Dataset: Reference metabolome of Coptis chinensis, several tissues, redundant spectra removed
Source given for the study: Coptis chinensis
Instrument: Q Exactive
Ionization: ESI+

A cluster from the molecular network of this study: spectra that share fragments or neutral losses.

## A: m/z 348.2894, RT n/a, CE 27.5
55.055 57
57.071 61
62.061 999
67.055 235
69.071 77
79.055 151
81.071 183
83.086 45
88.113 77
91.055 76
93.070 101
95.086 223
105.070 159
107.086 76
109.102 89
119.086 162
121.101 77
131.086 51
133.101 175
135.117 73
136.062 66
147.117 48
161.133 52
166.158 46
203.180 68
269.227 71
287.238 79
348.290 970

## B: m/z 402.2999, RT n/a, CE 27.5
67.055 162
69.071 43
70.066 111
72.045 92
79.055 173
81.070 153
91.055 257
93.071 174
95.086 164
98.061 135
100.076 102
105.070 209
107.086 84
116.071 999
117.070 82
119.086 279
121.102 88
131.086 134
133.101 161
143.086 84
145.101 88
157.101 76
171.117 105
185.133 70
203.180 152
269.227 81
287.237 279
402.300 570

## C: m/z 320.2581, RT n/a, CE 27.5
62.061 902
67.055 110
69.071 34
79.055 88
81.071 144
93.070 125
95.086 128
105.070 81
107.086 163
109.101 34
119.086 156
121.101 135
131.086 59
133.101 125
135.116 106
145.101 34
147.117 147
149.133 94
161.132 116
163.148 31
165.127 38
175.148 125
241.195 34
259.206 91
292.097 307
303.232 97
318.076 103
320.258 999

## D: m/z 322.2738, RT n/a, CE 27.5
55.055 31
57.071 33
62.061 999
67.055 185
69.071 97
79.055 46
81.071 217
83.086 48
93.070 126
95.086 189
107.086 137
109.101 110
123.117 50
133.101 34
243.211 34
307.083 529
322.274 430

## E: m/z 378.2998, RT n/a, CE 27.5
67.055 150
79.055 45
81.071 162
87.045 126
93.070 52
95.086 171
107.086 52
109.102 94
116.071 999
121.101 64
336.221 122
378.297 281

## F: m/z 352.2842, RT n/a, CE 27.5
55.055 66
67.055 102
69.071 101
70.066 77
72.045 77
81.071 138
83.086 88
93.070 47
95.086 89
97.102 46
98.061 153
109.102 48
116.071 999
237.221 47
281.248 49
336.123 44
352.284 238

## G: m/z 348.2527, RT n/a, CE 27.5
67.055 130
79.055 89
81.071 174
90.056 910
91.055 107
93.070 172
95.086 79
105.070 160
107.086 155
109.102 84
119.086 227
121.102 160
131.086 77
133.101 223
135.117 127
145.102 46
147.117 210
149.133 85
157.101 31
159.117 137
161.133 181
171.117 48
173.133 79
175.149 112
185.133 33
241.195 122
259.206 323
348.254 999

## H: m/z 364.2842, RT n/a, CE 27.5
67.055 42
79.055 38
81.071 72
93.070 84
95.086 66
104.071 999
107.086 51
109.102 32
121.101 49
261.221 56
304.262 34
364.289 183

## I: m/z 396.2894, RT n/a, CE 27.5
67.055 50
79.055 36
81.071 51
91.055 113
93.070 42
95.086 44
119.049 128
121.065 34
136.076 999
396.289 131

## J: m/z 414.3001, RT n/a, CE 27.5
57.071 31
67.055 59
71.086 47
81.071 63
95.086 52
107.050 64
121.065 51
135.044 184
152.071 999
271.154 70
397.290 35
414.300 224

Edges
B - A: 54.010 (+C3H2O)
A - C: 28.031 (+C2H4)
A - D: 26.016 (+C2H2)
B - E: 24.000 (+C2)
B - F: 50.016 (+C4H2)
G - C: 27.995 (+CO)
H - D: 42.010 (+C2H2O)
I - D: 74.016 (+C6H2)
J - E: 36.000 (+C3)

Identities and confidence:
A: Assigned ions: 67.055 C5H7+, 62.061 C2H8NO+. [M+H]+ of NAE 20:4, C22H37NO2 (rule-based lipid annotation). Double-bond position and branching are not determined.
B: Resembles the [M+H]+ spectrum of FA 18:4 amide of valine (m/z 376.2846); the precursor differs by +C2H2. Ion C25H40NO3+, neutral C25H39NO3. Probably C2H2 more (two carbons and a double bond); the site is not known. The scaffold is a hypothesis.
C: Fragments: 147.117 C11H15+, 119.086 C9H11+, 107.086 C8H11+, 62.061 C2H8NO+. Level 3: NAE 18:4 | C20H33NO2 | [M+H]+.
D: Peaks explained: 107.086 C8H11+, 95.086 C7H11+, 93.070 C7H9+, 81.071 C6H9+, 67.055 C5H7+, 62.061 C2H8NO+. N-acylethanolamine; NAE 18:3; C20H35NO2; [M+H]+.
E: Composition C23H40NO3+; not identified further. (p = 0.99)
F: Composition C21H38NO3+; not identified further.
G: Composition C21H34NO3+; not identified further. Likely class: Carboxylic acids and derivatives.
H: Composition C22H38NO3+; not identified further.
I: Composition C26H38NO2+; not identified further.
J: Main product ions: 152.071 C8H10NO2+, 135.044 C8H7O2+. Composition C26H40NO3+; not identified further. (p = 0.98)
